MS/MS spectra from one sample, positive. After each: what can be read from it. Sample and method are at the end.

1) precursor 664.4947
95.0933:3 109.1086:4 207.2155:4 225.2241:3 268.2679:12[C17H34NO+] 299.2610:8[C18H35O3+] 300.2654:4 523.4713:100[C33H63O4+ loss of C2H8NO4P] 524.4746:36 525.4779:7
ID: Lipid PE 30:0 (C35H70NO8P, [M+H]+); chains and positions are not fixed. Confidence 0.98. Eluted at 9.1 min.

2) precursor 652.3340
136.0799:5 183.1537:11 211.1475:34 212.1492:7 233.1363:13[C18H17+] 261.1284:8[C19H17O+] 279.1392:100[C19H19O2+] 280.1425:17 374.2115:11 442.1985:9
ID: Likely formula C34H45N5O8 ([M+H]+, ion C34H46N5O8+). Confidence 0.97. Eluted at 3.2 min.
Possible structures for C34H45N5O8 [M+H]+ (probability): CC(C)CC(N)C(=O)N1CCCC1C(=O)NC(Cc1ccc(O)cc1)C(=O)N1CCCC1C(=O)NC(Cc1ccc(O)cc1)C(=O)O (0.46); CCC(C)C(N)C(=O)N1CCCC1C(=O)NC(Cc1ccc(O)cc1)C(=O)N1CCCC1C(=O)NC(Cc1ccc(O)cc1)C(=O)O (in silico) (0.06); not listed (0.48)

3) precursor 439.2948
98.0681:3 116.0785:2 183.1552:24 184.1586:3 211.1494:18[C16H19+] 212.1501:3 229.1598:100[C16H21O+] 230.1624:12 326.2104:55 327.2129:12
ID: Likely formula C22H38N4O5 ([M+H]+, ion C22H39N4O5+). Class: Polypeptides. Confidence 0.96. Eluted at 3.0 min.
Possible structures for C22H38N4O5 [M+H]+ (probability): CC(C)CC(N)C(=O)N1CCCC1C(=O)N1CCCC1C(=O)NC(CC(C)C)C(=O)O (0.13); CCC(C)C(N)C(=O)N1CCCC1C(=O)N1CCCC1C(=O)NC(CC(C)C)C(=O)O (in silico) (0.06); CCC(C)C(N)C(=O)N1CCCC1C(=O)N1CCCC1C(=O)NC(C(=O)O)C(C)CC (in silico) (0.05); CCC(C)C(NC(=O)C1CCCN1C(=O)C1CCCN1C(=O)C(N)CC(C)C)C(=O)O (in silico) (0.04); not listed (0.72)

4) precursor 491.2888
120.0899:2 136.0826:25 183.1570:2 229.1599:100[C16H21O+] 230.1620:11 235.1485:15[C18H19+] 236.1543:2 244.1346:2 245.1335:13[C19H17+] 246.1334:2
ID: The ion is C25H39N4O6+. Class: Carboxylic acids and derivatives. Confidence 0.99. Eluted at 2.9 min.

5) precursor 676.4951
237.2280:11 239.2425:7 268.2676:13[C17H34NO+] 282.2836:6[C18H36NO+] 299.2614:10[C18H35O3+] 313.2746:7[C19H37O3+] 535.4702:100 536.4752:37 537.4843:98 538.4882:22
ID: Likely formula C36H70NO8P ([M+H]+, ion C36H71NO8P+). Class: Glycerophospholipids. Confidence 0.97. Eluted at 9.7 min.

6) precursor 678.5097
239.2427:11 268.2644:22[C17H34NO+] 282.2829:8[C18H36NO+] 299.2621:19 509.4620:7[C32H61O4+ loss of C4H12NO4P] 535.4711:95 536.4737:34 537.4874:100[C34H65O4+ loss of C2H8NO4P] 538.4865:36[C33H64NO4+ loss of C3H9O4P] 539.4962:7
ID: Likely formula C36H72NO8P ([M+H]+, ion C36H73NO8P+). Class: Glycerophospholipids. Confidence 0.97. Eluted at 8.4 min.

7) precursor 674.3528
147.0828:9[C10H11O+] 227.1070:4 233.1343:15 234.1372:2 244.1348:100 245.1368:14 261.1286:10[C19H17O+] 268.1701:6 407.1929:5 504.2458:7
ID: Likely formula C32H47N7O9 ([M+H]+, ion C32H48N7O9+). Confidence 0.98. Eluted at 2.4 min.
Possible structures for C32H47N7O9 [M+H]+ (probability): CC(N)C(=O)NC(C(=O)N1CCCC1C(=O)NC(Cc1ccc(O)cc1)C(=O)N1CCCC1C(=O)NC(CCC(N)=O)C(=O)O)C(C)C (0.45); not listed (0.55)

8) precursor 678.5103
237.2243:7[C16H29O+] 239.2404:8[C16H31O+] 268.2701:9 299.2632:11 313.2751:9[C19H37O3+] 535.4686:58 536.4728:18 537.4863:100 538.4885:39 539.4904:7
ID: Likely formula C36H72NO8P ([M+H]+, ion C36H73NO8P+). Class: Glycerophospholipids. Confidence 0.98. Eluted at 10.9 min.

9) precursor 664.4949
123.1252:2 207.2163:5 225.2239:8[C15H29O+] 268.2674:15[C17H34NO+] 269.2656:3 299.2593:12[C18H35O3+] 300.2621:2 523.4704:100 524.4735:36 525.4738:3
ID: Lipid PE 30:0 (C35H70NO8P, [M+H]+); chains and positions are not fixed. Confidence 0.99. Eluted at 7.8 min.

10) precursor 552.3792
183.1556:22 184.1572:3 211.1499:38[C16H19+] 212.1516:4 229.1604:100[C16H21O+] 230.1629:13 306.2215:4[C17H28N3O2+] 324.2299:7[C17H30N3O3+] 342.2401:3 421.2809:3
ID: Likely formula C28H49N5O6 ([M+H]+, ion C28H50N5O6+). Class: Carboxylic acids and derivatives. Confidence 0.94. Eluted at 3.9 min.
Possible structures for C28H49N5O6 [M+H]+ (probability): CCC(C)C(N)C(=O)N1CCCC1C(=O)NC(C(=O)N1CCCC1C(=O)NC(C(=O)O)C(C)CC)C(C)CC (in silico) (0.16); CC(C)CC(N)C(=O)N1CCCC1C(=O)NC(CC(C)C)C(=O)N1CCCC1C(=O)NC(CC(C)C)C(=O)O (0.05); not listed (0.79)

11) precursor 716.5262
195.0078:66 233.2251:6[C17H29+] 251.2382:6[C17H31O+] 294.2823:8[C19H36NO+] 523.4684:17 524.4737:14[C32H62NO4+ loss of C7H13O4P] 575.5018:100 576.5035:47 577.5103:19 578.5216:6
ID: Likely formula C39H74NO8P ([M+H]+, ion C39H75NO8P+). Class: Glycerophospholipids. Confidence 0.93. Eluted at 10.8 min.

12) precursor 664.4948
109.1093:4 207.2181:3 225.2241:3 268.2694:12 299.2604:11[C18H35O3+] 300.2691:2 523.4716:100[C33H63O4+ loss of C2H8NO4P] 524.4744:33 525.4770:6
ID: The ion is C35H71NO8P+. Class: Glycerophospholipids. Confidence 1.00. Eluted at 8.5 min.

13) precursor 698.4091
183.1555:36 211.1493:38[C16H19+] 217.1241:53[C14H17O2+] 268.1697:21 294.1852:18 312.1959:100 313.1990:15 318.1692:44 383.2313:14 528.3024:22
ID: Likely formula C32H55N7O10 ([M+H]+, ion C32H56N7O10+). Class: Polypeptides. Confidence 0.96. Eluted at 2.5 min.

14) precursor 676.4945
225.2247:7[C15H29O+] 239.2390:9[C16H31O+] 268.2669:15[C17H34NO+] 282.2826:8[C18H36NO+] 299.2604:9[C18H35O3+] 311.2626:7 535.4693:86 536.4728:32 537.4840:100 538.4888:25
ID: Likely formula C36H70NO8P ([M+H]+, ion C36H71NO8P+). Class: Glycerophospholipids. Confidence 0.97. Eluted at 10.2 min.

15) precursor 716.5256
121.1113:7 184.0798:11 195.0085:35 251.2411:10[C17H31O+] 325.2805:8 523.4654:15 524.4735:13[C32H62NO4+ loss of C7H13O4P] 575.5027:100[C37H67O4+ loss of C2H8NO4P] 576.5051:36 577.5115:19
ID: Likely formula C39H74NO8P ([M+H]+, ion C39H75NO8P+). Class: Glycerophospholipids. Confidence 1.00. Eluted at 10.0 min.

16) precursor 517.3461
251.0508:46 252.0540:6 307.1127:59[C16H20O4P+] 308.1143:11 309.1138:3 363.1725:100[C20H28O4P+ loss of C11H22] 364.1762:22 365.1816:3 419.2301:6 420.2397:3
ID: Likely formula C31H49O4P ([M+H]+, ion C31H50O4P+). Class: Organic phosphoric acids and derivatives. Confidence 0.95. Eluted at 11.0 min.
Possible structures for C31H49O4P [M+H]+ (probability): CC(C)OP(=O)(Oc1ccc(C(C)(C)C)cc1C(C)(C)C)Oc1ccc(C(C)(C)C)cc1C(C)(C)C (in silico) (0.14); CCCOP(=O)(Oc1ccc(C(C)(C)C)cc1C(C)(C)C)Oc1ccc(C(C)(C)C)cc1C(C)(C)C (in silico) (0.06); not listed (0.80)

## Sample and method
Sample origin: Xanthomonas retroflexus and Paenibacillus amylolyticus
Acquired on: microTOF LC
Time: 24 h
Medium: 50% tryptic soy agar
Treatment: co-culture interaction zone
Extract: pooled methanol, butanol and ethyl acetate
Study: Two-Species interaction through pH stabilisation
